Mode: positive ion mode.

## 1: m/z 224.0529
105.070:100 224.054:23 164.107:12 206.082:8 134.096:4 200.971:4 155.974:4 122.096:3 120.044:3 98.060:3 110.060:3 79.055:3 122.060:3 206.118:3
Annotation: The ion is C8H11NNaO5+. This ion alone may not settle the call. Elutes at 220 s.

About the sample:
Mass spectrometer: Q Exactive
Run type: medium control
Medium: YMS
Extract: methanol
Data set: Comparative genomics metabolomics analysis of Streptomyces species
